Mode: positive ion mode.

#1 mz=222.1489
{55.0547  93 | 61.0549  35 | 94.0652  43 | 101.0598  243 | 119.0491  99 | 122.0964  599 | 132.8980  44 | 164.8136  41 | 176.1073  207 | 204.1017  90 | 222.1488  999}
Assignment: The ion is C13H20NO2+. RT = 66 s.
Peaks: m/z 55.0547 C4H7+ | m/z 94.0652 C6H8N+ | m/z 101.0598 C5H9O2+ | m/z 119.0491 C8H7O+ | m/z 122.0964 C8H12N+ | m/z 176.1073 C11H14NO+ (loss of C2H6O) | m/z 222.1488 C13H20NO2+ (precursor)

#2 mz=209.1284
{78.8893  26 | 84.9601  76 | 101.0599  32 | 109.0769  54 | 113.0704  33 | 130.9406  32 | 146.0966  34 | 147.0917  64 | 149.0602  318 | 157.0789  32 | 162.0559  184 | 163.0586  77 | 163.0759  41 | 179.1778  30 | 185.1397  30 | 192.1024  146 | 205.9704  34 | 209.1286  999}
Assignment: The ion is C11H17N2O2+. RT = 66 s.
Peaks: m/z 101.0599 C5H9O2+ | m/z 109.0769 C6H9N2+ | m/z 113.0704 C5H9N2O+ (loss of C6H8O) | m/z 146.0966 C10H12N+ (loss of CH5NO2) | m/z 147.0917 C9H11N2+ (loss of C2H6O2) | m/z 149.0602 C9H9O2+ (loss of C2H8N2) | m/z 163.0759 C10H11O2+ (loss of CH6N2) | m/z 192.1024 C11H14NO2+ (loss of NH3) | m/z 209.1286 C11H17N2O2+ (precursor)

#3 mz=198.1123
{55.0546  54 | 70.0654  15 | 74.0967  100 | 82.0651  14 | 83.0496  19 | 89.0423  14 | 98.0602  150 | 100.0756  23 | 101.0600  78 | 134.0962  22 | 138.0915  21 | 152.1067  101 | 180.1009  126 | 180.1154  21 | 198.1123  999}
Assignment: The ion is C10H16NO3+. RT = 67 s.
Peaks: m/z 55.0546 C4H7+ | m/z 70.0654 C4H8N+ | m/z 74.0967 C4H12N+ | m/z 82.0651 C5H8N+ | m/z 83.0496 C5H7O+ | m/z 98.0602 C5H8NO+ | m/z 100.0756 C5H10NO+ (loss of C5H6O2) | m/z 101.0600 C5H9O2+ (loss of C5H7NO) | m/z 134.0962 C9H12N+ (loss of CH2O2 + H2O) | m/z 138.0915 C8H12NO+ (loss of C2H4O2) | m/z 152.1067 C9H14NO+ (loss of CH2O2) | m/z 198.1123 C10H16NO3+ (precursor)

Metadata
Species: Rattus norvegicus
Acquired on: Q Exactive
Preparation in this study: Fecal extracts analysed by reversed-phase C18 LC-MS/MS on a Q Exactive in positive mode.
Sample: treatment: control diet; material: feces
Study: ONR Primary - Rat - fecal
